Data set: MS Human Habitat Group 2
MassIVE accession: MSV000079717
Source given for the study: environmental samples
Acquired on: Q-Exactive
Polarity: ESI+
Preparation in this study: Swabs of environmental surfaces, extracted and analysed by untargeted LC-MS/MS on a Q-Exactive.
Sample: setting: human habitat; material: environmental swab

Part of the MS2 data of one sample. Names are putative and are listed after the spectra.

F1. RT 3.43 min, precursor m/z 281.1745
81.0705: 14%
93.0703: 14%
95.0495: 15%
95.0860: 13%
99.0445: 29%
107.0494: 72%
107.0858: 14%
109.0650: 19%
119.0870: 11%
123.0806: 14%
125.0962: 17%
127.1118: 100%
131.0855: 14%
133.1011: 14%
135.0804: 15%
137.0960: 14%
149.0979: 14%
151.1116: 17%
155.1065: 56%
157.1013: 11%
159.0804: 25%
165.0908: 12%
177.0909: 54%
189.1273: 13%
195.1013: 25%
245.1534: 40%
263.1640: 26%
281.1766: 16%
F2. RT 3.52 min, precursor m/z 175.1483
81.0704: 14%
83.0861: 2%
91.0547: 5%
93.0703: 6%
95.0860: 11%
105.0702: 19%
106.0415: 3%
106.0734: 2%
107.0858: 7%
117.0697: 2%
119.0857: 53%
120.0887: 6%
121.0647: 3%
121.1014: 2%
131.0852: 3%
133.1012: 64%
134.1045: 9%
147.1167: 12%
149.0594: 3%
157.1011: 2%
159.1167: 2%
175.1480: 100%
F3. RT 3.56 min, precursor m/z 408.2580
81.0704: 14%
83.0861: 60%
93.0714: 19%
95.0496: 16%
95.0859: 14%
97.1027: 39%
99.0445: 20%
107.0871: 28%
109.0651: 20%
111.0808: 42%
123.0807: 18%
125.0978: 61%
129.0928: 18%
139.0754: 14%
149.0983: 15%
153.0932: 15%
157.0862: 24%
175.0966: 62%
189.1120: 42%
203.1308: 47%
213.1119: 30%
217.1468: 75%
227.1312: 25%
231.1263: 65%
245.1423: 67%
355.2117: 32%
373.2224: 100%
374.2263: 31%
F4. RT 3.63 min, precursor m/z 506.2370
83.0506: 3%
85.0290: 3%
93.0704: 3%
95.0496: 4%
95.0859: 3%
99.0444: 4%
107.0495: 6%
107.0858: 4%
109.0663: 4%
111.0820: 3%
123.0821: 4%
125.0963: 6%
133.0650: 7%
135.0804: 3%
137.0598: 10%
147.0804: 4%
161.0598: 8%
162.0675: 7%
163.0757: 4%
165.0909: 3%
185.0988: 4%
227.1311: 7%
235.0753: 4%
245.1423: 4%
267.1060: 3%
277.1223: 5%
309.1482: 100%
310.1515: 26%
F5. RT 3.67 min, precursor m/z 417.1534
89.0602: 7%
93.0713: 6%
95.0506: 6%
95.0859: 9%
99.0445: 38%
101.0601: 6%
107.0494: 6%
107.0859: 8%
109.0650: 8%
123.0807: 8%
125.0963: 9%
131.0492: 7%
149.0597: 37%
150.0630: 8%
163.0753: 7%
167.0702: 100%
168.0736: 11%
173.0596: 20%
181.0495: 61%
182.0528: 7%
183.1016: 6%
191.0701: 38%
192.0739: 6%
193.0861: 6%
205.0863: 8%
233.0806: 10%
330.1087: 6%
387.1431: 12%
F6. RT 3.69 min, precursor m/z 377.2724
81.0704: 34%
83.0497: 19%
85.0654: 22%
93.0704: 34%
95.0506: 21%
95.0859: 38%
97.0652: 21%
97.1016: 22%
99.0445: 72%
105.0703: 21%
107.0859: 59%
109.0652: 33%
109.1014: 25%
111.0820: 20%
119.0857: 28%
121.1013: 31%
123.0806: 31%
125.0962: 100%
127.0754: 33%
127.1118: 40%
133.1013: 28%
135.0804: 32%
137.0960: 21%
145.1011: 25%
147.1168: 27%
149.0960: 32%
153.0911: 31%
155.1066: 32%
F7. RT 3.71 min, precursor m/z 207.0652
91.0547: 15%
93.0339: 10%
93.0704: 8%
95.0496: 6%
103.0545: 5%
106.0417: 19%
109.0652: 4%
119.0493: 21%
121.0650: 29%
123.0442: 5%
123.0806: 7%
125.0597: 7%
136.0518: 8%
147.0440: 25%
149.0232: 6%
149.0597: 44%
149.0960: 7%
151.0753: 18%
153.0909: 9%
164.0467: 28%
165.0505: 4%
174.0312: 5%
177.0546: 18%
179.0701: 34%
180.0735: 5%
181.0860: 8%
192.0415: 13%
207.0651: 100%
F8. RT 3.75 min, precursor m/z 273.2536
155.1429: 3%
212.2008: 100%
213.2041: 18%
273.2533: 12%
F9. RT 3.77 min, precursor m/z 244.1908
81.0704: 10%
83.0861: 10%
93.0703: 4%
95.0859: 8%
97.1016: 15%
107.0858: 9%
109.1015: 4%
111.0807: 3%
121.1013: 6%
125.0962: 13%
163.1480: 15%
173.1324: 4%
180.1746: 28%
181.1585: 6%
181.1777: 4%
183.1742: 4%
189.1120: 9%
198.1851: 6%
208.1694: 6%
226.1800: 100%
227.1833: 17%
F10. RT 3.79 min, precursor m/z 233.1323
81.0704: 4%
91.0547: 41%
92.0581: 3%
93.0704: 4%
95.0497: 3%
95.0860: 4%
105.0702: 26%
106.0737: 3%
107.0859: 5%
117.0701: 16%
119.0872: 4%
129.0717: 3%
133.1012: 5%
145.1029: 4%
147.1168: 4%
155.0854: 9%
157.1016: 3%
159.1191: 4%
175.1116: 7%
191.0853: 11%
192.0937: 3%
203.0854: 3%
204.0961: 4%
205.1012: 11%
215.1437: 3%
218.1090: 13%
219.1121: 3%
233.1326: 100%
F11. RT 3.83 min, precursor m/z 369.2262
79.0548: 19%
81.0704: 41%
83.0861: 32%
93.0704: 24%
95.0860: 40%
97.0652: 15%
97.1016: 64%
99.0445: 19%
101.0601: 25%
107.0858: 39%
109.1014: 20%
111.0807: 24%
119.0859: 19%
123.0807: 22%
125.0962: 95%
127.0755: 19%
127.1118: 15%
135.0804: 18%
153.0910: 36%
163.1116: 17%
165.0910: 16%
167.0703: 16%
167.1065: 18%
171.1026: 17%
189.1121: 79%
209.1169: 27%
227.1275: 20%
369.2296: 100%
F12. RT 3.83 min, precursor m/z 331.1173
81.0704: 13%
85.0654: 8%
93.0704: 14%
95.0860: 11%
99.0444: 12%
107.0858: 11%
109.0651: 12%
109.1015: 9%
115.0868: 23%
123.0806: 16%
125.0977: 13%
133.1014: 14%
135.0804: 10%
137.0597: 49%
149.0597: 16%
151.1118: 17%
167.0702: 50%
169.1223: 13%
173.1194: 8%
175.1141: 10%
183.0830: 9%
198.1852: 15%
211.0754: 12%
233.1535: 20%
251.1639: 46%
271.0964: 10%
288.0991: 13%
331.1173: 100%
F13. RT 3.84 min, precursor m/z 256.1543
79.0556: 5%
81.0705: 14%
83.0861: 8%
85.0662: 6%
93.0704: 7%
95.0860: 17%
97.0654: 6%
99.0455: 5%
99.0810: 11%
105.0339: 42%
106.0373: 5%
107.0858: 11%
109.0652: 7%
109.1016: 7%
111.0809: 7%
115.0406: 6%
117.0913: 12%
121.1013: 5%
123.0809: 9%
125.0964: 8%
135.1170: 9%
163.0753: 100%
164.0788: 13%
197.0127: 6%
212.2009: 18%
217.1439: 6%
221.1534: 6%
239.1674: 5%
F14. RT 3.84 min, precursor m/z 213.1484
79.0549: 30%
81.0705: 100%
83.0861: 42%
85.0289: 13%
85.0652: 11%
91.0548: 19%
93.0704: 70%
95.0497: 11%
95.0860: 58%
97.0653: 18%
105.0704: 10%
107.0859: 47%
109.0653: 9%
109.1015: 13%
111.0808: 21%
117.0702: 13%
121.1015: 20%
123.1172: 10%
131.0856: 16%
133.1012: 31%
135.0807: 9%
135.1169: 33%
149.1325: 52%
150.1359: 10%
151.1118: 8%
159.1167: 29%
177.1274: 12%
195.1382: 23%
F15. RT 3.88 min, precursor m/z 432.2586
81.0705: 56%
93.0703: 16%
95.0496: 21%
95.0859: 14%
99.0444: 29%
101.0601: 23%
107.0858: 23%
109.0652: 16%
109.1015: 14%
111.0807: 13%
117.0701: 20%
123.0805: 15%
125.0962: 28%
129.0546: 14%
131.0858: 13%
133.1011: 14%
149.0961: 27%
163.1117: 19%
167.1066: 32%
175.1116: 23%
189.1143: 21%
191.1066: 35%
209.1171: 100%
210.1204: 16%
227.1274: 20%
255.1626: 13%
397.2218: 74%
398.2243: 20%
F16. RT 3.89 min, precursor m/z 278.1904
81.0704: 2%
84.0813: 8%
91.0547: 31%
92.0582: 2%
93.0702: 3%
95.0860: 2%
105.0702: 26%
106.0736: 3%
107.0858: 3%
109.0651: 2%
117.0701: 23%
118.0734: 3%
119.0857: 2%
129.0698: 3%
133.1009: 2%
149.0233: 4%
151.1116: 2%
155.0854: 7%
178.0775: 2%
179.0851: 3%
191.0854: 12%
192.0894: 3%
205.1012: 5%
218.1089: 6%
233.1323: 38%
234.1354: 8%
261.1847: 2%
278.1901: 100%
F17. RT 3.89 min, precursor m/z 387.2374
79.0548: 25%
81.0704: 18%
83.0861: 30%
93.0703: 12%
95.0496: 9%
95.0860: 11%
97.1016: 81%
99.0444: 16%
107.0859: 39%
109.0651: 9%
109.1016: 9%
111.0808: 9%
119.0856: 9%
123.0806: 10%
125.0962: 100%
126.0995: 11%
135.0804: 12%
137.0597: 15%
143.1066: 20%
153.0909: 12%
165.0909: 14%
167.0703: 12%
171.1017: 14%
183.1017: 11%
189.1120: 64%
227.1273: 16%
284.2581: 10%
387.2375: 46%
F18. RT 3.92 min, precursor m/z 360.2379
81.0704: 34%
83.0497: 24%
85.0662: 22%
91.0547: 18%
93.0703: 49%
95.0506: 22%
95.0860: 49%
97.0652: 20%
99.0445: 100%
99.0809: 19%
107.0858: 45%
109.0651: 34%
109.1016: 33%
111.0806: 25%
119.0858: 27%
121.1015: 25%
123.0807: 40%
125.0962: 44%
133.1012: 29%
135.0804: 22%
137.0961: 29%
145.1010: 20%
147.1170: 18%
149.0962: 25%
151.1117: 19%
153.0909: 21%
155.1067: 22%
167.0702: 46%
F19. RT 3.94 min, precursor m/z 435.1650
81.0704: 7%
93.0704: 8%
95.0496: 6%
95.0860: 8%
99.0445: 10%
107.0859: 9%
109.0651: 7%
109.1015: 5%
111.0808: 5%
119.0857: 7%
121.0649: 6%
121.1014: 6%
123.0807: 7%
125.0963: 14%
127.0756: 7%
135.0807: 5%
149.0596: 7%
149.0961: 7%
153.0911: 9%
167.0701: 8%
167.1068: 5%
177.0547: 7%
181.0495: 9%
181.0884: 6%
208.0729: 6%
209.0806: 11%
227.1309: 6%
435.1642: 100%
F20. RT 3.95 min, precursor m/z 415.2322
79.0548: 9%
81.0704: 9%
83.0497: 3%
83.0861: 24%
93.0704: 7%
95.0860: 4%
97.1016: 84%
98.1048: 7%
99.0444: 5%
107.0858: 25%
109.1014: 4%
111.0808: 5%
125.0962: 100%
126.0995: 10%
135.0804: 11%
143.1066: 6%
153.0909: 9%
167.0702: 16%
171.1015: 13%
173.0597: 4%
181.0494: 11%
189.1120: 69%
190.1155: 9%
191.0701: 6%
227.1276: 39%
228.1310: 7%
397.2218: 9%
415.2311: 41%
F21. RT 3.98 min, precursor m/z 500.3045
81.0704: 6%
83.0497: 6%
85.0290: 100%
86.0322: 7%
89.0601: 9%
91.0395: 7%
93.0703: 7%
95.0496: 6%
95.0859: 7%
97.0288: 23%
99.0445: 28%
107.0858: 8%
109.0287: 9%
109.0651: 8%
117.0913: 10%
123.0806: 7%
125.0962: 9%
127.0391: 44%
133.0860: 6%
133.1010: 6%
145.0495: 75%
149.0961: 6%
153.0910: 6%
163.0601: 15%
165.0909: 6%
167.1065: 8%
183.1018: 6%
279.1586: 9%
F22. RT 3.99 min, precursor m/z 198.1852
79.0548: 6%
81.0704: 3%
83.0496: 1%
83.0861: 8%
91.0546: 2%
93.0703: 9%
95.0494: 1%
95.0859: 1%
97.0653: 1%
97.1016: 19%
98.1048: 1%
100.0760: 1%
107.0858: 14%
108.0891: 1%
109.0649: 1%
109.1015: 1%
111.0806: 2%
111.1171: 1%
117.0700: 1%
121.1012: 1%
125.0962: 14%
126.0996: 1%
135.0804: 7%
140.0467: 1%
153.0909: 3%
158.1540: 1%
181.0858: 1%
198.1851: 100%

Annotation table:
F1 (281.1745): Composition C16H25O4+; not identified further.
Peaks: m/z 81.0705 C6H9+ | m/z 93.0703 C7H9+ | m/z 95.0495 C6H7O+ | m/z 95.0860 C7H11+ | m/z 99.0445 C5H7O2+ | m/z 107.0494 C7H7O+ | m/z 107.0858 C8H11+ | m/z 109.0650 C7H9O+ | m/z 127.1118 C8H15O+ | m/z 131.0855 C10H11+ | m/z 133.1011 C10H13+ | m/z 135.0804 C9H11O+ | m/z 137.0960 C9H13O+ | m/z 151.1116 C10H15O+ | m/z 155.1065 C9H15O2+ | m/z 165.0908 C10H13O2+ | m/z 177.0909 C11H13O2+ | m/z 189.1273 C13H17O+ | m/z 195.1013 C11H15O3+ | m/z 245.1534 C16H21O2+ | m/z 263.1640 C16H23O3+ | m/z 281.1766 C16H25O4+ precursor
F2 (175.1483): Composition C13H19+; not identified further.
Peaks: m/z 81.0704 C6H9+ | m/z 91.0547 C7H7+ | m/z 93.0703 C7H9+ | m/z 95.0860 C7H11+ | m/z 105.0702 C8H9+ | m/z 107.0858 C8H11+ | m/z 119.0857 C9H11+ | m/z 131.0852 C10H11+ | m/z 133.1012 C10H13+ | m/z 147.1167 C11H15+ | m/z 175.1480 C13H19+ precursor
Structure candidates for C13H20O [M+H-H2O]+, most likely first: 2,5,5-trimethyl-1,3,6,7-tetrahydronaphthalen-2-ol, CC1(O)CC=C2C(=CCCC2(C)C)C1, p=12% | CC1=CC2=CC(O)CC(C)(C)C2CC1 (in silico), p=3% | something else, p=85%
F3 (408.2580): Composition C19H38NO8+; not identified further.
Peaks: m/z 81.0704 C6H9+ | m/z 83.0861 C6H11+ | m/z 95.0496 C6H7O+ | m/z 95.0859 C7H11+ | m/z 99.0445 C5H7O2+ | m/z 109.0651 C7H9O+ | m/z 111.0808 C7H11O+ | m/z 139.0754 C8H11O2+ | m/z 157.0862 C8H13O3+ | m/z 175.0966 C8H15O4+ | m/z 189.1120 C9H17O4+ | m/z 203.1308 C13H17NO+• | m/z 213.1119 C11H17O4+ | m/z 217.1468 C14H19NO+• | m/z 355.2117 C19H31O6+ | m/z 373.2224 C19H33O7+
F4 (506.2370): Likely formula C26H32O9 ([M+NH4]+, ion C26H36NO9+).
Peaks: m/z 95.0496 C6H7O+ | m/z 107.0495 C7H7O+ | m/z 107.0858 C8H11+ | m/z 133.0650 C9H9O+ | m/z 137.0598 C8H9O2+ | m/z 147.0804 C10H11O+ | m/z 161.0598 C10H9O2+ | m/z 163.0757 C10H11O2+ | m/z 235.0753 C16H11O2+ | m/z 277.1223 C19H17O2+ | m/z 309.1482 C20H21O3+
F5 (417.1534): Composition C22H25O8+; not identified further.
Peaks: m/z 89.0602 C4H9O2+ | m/z 95.0859 C7H11+ | m/z 99.0445 C5H7O2+ | m/z 101.0601 C5H9O2+ | m/z 107.0494 C7H7O+ | m/z 107.0859 C8H11+ | m/z 109.0650 C7H9O+ | m/z 131.0492 C9H7O+ | m/z 149.0597 C9H9O2+ | m/z 163.0753 C10H11O2+ | m/z 167.0702 C9H11O3+ | m/z 173.0596 C11H9O2+ | m/z 181.0495 C9H9O4+ | m/z 183.1016 C10H15O3+ | m/z 191.0701 C11H11O3+ | m/z 193.0861 C11H13O3+ | m/z 205.0863 C12H13O3+ | m/z 233.0806 C13H13O4+ | m/z 387.1431 C21H23O7+
F6 (377.2724): Formula C20H40O4S ([M+H]+), rings plus double bonds: 1. No structure assigned.
Peaks: m/z 81.0704 C6H9+ | m/z 83.0497 C5H7O+ | m/z 85.0654 C5H9O+ | m/z 93.0704 C7H9+ | m/z 95.0859 C7H11+ | m/z 97.0652 C6H9O+ | m/z 97.1016 C7H13+ | m/z 99.0445 C5H7O2+ | m/z 105.0703 C8H9+ | m/z 107.0859 C8H11+ | m/z 109.0652 C7H9O+ | m/z 109.1014 C8H13+ | m/z 119.0857 C9H11+ | m/z 121.1013 C9H13+ | m/z 127.0754 C7H11O2+ | m/z 127.1118 C8H15O+ | m/z 133.1013 C10H13+ | m/z 135.0804 C9H11O+ | m/z 137.0960 C9H13O+ | m/z 145.1011 C11H13+ | m/z 147.1168 C11H15+ | m/z 149.0960 C10H13O+ | m/z 153.0911 C9H13O2+ | m/z 155.1066 C9H15O2+
F7 (207.0652): Composition C11H11O4+; not identified further.
Peaks: m/z 91.0547 C7H7+ | m/z 93.0339 C6H5O+ | m/z 93.0704 C7H9+ | m/z 95.0496 C6H7O+ | m/z 103.0545 C8H7+ | m/z 106.0417 C7H6O+• | m/z 109.0652 C7H9O+ | m/z 119.0493 C8H7O+ | m/z 121.0650 C8H9O+ | m/z 123.0442 C7H7O2+ | m/z 125.0597 C7H9O2+ | m/z 136.0518 C8H8O2+• | m/z 147.0440 C9H7O2+ | m/z 149.0232 C8H5O3+ | m/z 149.0597 C9H9O2+ | m/z 151.0753 C9H11O2+ | m/z 164.0467 C9H8O3+• | m/z 174.0312 C10H6O3+• | m/z 177.0546 C10H9O3+ | m/z 179.0701 C10H11O3+ | m/z 192.0415 C10H8O4+• | m/z 207.0651 C11H11O4+ precursor
F8 (273.2536): Composition C15H33N2O2+; not identified further.
Peaks: m/z 212.2008 C13H26NO+ | m/z 273.2533 C15H33N2O2+ precursor
F9 (244.1908): Likely formula C13H25NO3 ([M+H]+, ion C13H26NO3+). Likely class: Fatty Acyls.
Peaks: m/z 81.0704 C6H9+ | m/z 83.0861 C6H11+ | m/z 95.0859 C7H11+ | m/z 97.1016 C7H13+ | m/z 107.0858 C8H11+ | m/z 121.1013 C9H13+ | m/z 163.1480 C12H19+ | m/z 173.1324 C13H17+ | m/z 180.1746 C12H22N+ | m/z 181.1585 C12H21O+ | m/z 183.1742 C12H23O+ | m/z 198.1851 C12H24NO+ | m/z 208.1694 C13H22NO+ | m/z 226.1800 C13H24NO2+
Structure candidates for C13H25NO3 [M+H]+, most likely first: 13-amino-13-oxotridecanoic acid, NC(=O)CCCCCCCCCCCC(=O)O (in silico), p=21% | something else, p=79%
F10 (233.1323): Composition C18H17+; not identified further.
Peaks: m/z 81.0704 C6H9+ | m/z 91.0547 C7H7+ | m/z 93.0704 C7H9+ | m/z 95.0860 C7H11+ | m/z 105.0702 C8H9+ | m/z 107.0859 C8H11+ | m/z 117.0701 C9H9+ | m/z 133.1012 C10H13+ | m/z 155.0854 C12H11+ | m/z 157.1016 C12H13+ | m/z 191.0853 C15H11+ | m/z 203.0854 C16H11+ | m/z 205.1012 C16H13+ | m/z 218.1090 C17H14+• | m/z 233.1326 C18H17+ precursor
F11 (369.2262): Composition C20H33O6+; not identified further.
Peaks: m/z 79.0548 C6H7+ | m/z 81.0704 C6H9+ | m/z 83.0861 C6H11+ | m/z 93.0704 C7H9+ | m/z 95.0860 C7H11+ | m/z 97.0652 C6H9O+ | m/z 97.1016 C7H13+ | m/z 99.0445 C5H7O2+ | m/z 101.0601 C5H9O2+ | m/z 107.0858 C8H11+ | m/z 109.1014 C8H13+ | m/z 111.0807 C7H11O+ | m/z 119.0859 C9H11+ | m/z 127.0755 C7H11O2+ | m/z 127.1118 C8H15O+ | m/z 135.0804 C9H11O+ | m/z 153.0910 C9H13O2+ | m/z 163.1116 C11H15O+ | m/z 165.0910 C10H13O2+ | m/z 167.0703 C9H11O3+ | m/z 167.1065 C10H15O2+ | m/z 171.1026 C9H15O3+ | m/z 189.1121 C9H17O4+ | m/z 209.1169 C12H17O3+ | m/z 227.1275 C12H19O4+ | m/z 369.2296 C20H33O6+ precursor
F12 (331.1173): Composition C18H19O6+; not identified further.
Peaks: m/z 81.0704 C6H9+ | m/z 85.0654 C5H9O+ | m/z 93.0704 C7H9+ | m/z 95.0860 C7H11+ | m/z 99.0444 C5H7O2+ | m/z 107.0858 C8H11+ | m/z 109.0651 C7H9O+ | m/z 109.1015 C8H13+ | m/z 133.1014 C10H13+ | m/z 135.0804 C9H11O+ | m/z 137.0597 C8H9O2+ | m/z 149.0597 C9H9O2+ | m/z 151.1118 C10H15O+ | m/z 167.0702 C9H11O3+ | m/z 211.0754 C14H11O2+ | m/z 271.0964 C16H15O4+ | m/z 288.0991 C16H16O5+• | m/z 331.1173 C18H19O6+ precursor
F13 (256.1543): Likely formula C13H18O4 ([M+NH4]+, ion C13H22NO4+).
Peaks: m/z 81.0705 C6H9+ | m/z 83.0861 C6H11+ | m/z 93.0704 C7H9+ | m/z 95.0860 C7H11+ | m/z 97.0654 C6H9O+ | m/z 99.0810 C6H11O+ | m/z 105.0339 C7H5O+ | m/z 107.0858 C8H11+ | m/z 109.0652 C7H9O+ | m/z 109.1016 C8H13+ | m/z 111.0809 C7H11O+ | m/z 117.0913 C6H13O2+ | m/z 121.1013 C9H13+ | m/z 135.1170 C10H15+ | m/z 163.0753 C10H11O2+ | m/z 217.1439 C11H21O4+
F14 (213.1484): Composition C12H21O3+; not identified further.
Peaks: m/z 79.0549 C6H7+ | m/z 81.0705 C6H9+ | m/z 83.0861 C6H11+ | m/z 85.0289 C4H5O2+ | m/z 85.0652 C5H9O+ | m/z 91.0548 C7H7+ | m/z 93.0704 C7H9+ | m/z 95.0497 C6H7O+ | m/z 95.0860 C7H11+ | m/z 97.0653 C6H9O+ | m/z 105.0704 C8H9+ | m/z 107.0859 C8H11+ | m/z 109.0653 C7H9O+ | m/z 109.1015 C8H13+ | m/z 111.0808 C7H11O+ | m/z 117.0702 C9H9+ | m/z 121.1015 C9H13+ | m/z 123.1172 C9H15+ | m/z 131.0856 C10H11+ | m/z 133.1012 C10H13+ | m/z 135.0807 C9H11O+ | m/z 135.1169 C10H15+ | m/z 149.1325 C11H17+ | m/z 151.1118 C10H15O+ | m/z 159.1167 C12H15+ | m/z 177.1274 C12H17O+ | m/z 195.1382 C12H19O2+
F15 (432.2586): Composition C21H38NO8+; not identified further.
Peaks: m/z 81.0705 C6H9+ | m/z 93.0703 C7H9+ | m/z 95.0496 C6H7O+ | m/z 95.0859 C7H11+ | m/z 99.0444 C5H7O2+ | m/z 101.0601 C5H9O2+ | m/z 107.0858 C8H11+ | m/z 109.0652 C7H9O+ | m/z 109.1015 C8H13+ | m/z 111.0807 C7H11O+ | m/z 117.0701 C9H9+ | m/z 129.0546 C6H9O3+ | m/z 131.0858 C10H11+ | m/z 133.1011 C10H13+ | m/z 149.0961 C10H13O+ | m/z 163.1117 C11H15O+ | m/z 167.1066 C10H15O2+ | m/z 175.1116 C12H15O+ | m/z 189.1143 C12H15NO+• | m/z 191.1066 C12H15O2+ | m/z 209.1171 C12H17O3+ | m/z 227.1274 C12H19O4+ | m/z 397.2218 C21H33O7+
F16 (278.1904): Composition C20H24N+; not identified further.
Peaks: m/z 81.0704 C6H9+ | m/z 84.0813 C5H10N+ | m/z 91.0547 C7H7+ | m/z 93.0702 C7H9+ | m/z 95.0860 C7H11+ | m/z 105.0702 C8H9+ | m/z 107.0858 C8H11+ | m/z 117.0701 C9H9+ | m/z 119.0857 C9H11+ | m/z 129.0698 C10H9+ | m/z 133.1009 C10H13+ | m/z 155.0854 C12H11+ | m/z 179.0851 C14H11+ | m/z 191.0854 C15H11+ | m/z 205.1012 C16H13+ | m/z 218.1089 C17H14+• | m/z 233.1323 C18H17+ | m/z 278.1901 C20H24N+ precursor
F17 (387.2374): Composition C20H35O7+; not identified further.
Peaks: m/z 79.0548 C6H7+ | m/z 81.0704 C6H9+ | m/z 83.0861 C6H11+ | m/z 93.0703 C7H9+ | m/z 95.0496 C6H7O+ | m/z 95.0860 C7H11+ | m/z 97.1016 C7H13+ | m/z 99.0444 C5H7O2+ | m/z 107.0859 C8H11+ | m/z 109.0651 C7H9O+ | m/z 109.1016 C8H13+ | m/z 111.0808 C7H11O+ | m/z 119.0856 C9H11+ | m/z 135.0804 C9H11O+ | m/z 137.0597 C8H9O2+ | m/z 143.1066 C8H15O2+ | m/z 153.0909 C9H13O2+ | m/z 165.0909 C10H13O2+ | m/z 167.0703 C9H11O3+ | m/z 171.1017 C9H15O3+ | m/z 183.1017 C10H15O3+ | m/z 189.1120 C9H17O4+ | m/z 227.1273 C12H19O4+ | m/z 387.2375 C20H35O7+ precursor
F18 (360.2379): Likely formula C18H30O6 ([M+NH4]+, ion C18H34NO6+).
Peaks: m/z 81.0704 C6H9+ | m/z 83.0497 C5H7O+ | m/z 91.0547 C7H7+ | m/z 93.0703 C7H9+ | m/z 95.0860 C7H11+ | m/z 97.0652 C6H9O+ | m/z 99.0445 C5H7O2+ | m/z 99.0809 C6H11O+ | m/z 107.0858 C8H11+ | m/z 109.0651 C7H9O+ | m/z 109.1016 C8H13+ | m/z 111.0806 C7H11O+ | m/z 119.0858 C9H11+ | m/z 121.1015 C9H13+ | m/z 133.1012 C10H13+ | m/z 135.0804 C9H11O+ | m/z 137.0961 C9H13O+ | m/z 145.1010 C11H13+ | m/z 147.1170 C11H15+ | m/z 149.0962 C10H13O+ | m/z 151.1117 C10H15O+ | m/z 153.0909 C9H13O2+ | m/z 155.1067 C9H15O2+ | m/z 167.0702 C9H11O3+
F19 (435.1650): Tentative composition C22H27O9+. Another ion of the same compound would help confirm this.
Peaks: m/z 81.0704 C6H9+ | m/z 93.0704 C7H9+ | m/z 95.0496 C6H7O+ | m/z 95.0860 C7H11+ | m/z 99.0445 C5H7O2+ | m/z 107.0859 C8H11+ | m/z 109.0651 C7H9O+ | m/z 109.1015 C8H13+ | m/z 111.0808 C7H11O+ | m/z 119.0857 C9H11+ | m/z 121.0649 C8H9O+ | m/z 121.1014 C9H13+ | m/z 127.0756 C7H11O2+ | m/z 135.0807 C9H11O+ | m/z 149.0596 C9H9O2+ | m/z 149.0961 C10H13O+ | m/z 153.0911 C9H13O2+ | m/z 167.0701 C9H11O3+ | m/z 167.1068 C10H15O2+ | m/z 177.0547 C10H9O3+ | m/z 181.0495 C9H9O4+ | m/z 208.0729 C11H12O4+• | m/z 209.0806 C11H13O4+ | m/z 435.1642 C22H27O9+ precursor
F20 (415.2322): Composition C21H35O8+; not identified further.
Peaks: m/z 79.0548 C6H7+ | m/z 81.0704 C6H9+ | m/z 83.0861 C6H11+ | m/z 93.0704 C7H9+ | m/z 97.1016 C7H13+ | m/z 99.0444 C5H7O2+ | m/z 107.0858 C8H11+ | m/z 109.1014 C8H13+ | m/z 111.0808 C7H11O+ | m/z 135.0804 C9H11O+ | m/z 143.1066 C8H15O2+ | m/z 153.0909 C9H13O2+ | m/z 167.0702 C9H11O3+ | m/z 171.1015 C9H15O3+ | m/z 181.0494 C9H9O4+ | m/z 189.1120 C9H17O4+ | m/z 191.0701 C11H11O3+ | m/z 227.1276 C12H19O4+ | m/z 397.2218 C21H33O7+ | m/z 415.2311 C21H35O8+ precursor
F21 (500.3045): Likely formula C22H42O11 ([M+NH4]+, ion C22H46NO11+).
Peaks: m/z 81.0704 C6H9+ | m/z 83.0497 C5H7O+ | m/z 85.0290 C4H5O2+ | m/z 89.0601 C4H9O2+ | m/z 91.0395 C3H7O3+ | m/z 93.0703 C7H9+ | m/z 95.0496 C6H7O+ | m/z 95.0859 C7H11+ | m/z 97.0288 C5H5O2+ | m/z 99.0445 C5H7O2+ | m/z 107.0858 C8H11+ | m/z 109.0287 C6H5O2+ | m/z 109.0651 C7H9O+ | m/z 117.0913 C6H13O2+ | m/z 127.0391 C6H7O3+ | m/z 133.0860 C6H13O3+ | m/z 133.1010 C10H13+ | m/z 145.0495 C6H9O4+ | m/z 149.0961 C10H13O+ | m/z 153.0910 C9H13O2+ | m/z 163.0601 C6H11O5+ | m/z 165.0909 C10H13O2+ | m/z 167.1065 C10H15O2+ | m/z 183.1018 C10H15O3+
F22 (198.1852): Composition C12H24NO+; not identified further.
Peaks: m/z 79.0548 C6H7+ | m/z 81.0704 C6H9+ | m/z 83.0496 C5H7O+ | m/z 83.0861 C6H11+ | m/z 91.0546 C7H7+ | m/z 93.0703 C7H9+ | m/z 95.0494 C6H7O+ | m/z 95.0859 C7H11+ | m/z 97.0653 C6H9O+ | m/z 97.1016 C7H13+ | m/z 100.0760 C5H10NO+ | m/z 107.0858 C8H11+ | m/z 109.1015 C8H13+ | m/z 111.0806 C7H11O+ | m/z 121.1012 C9H13+ | m/z 158.1540 C9H20NO+ | m/z 198.1851 C12H24NO+ precursor
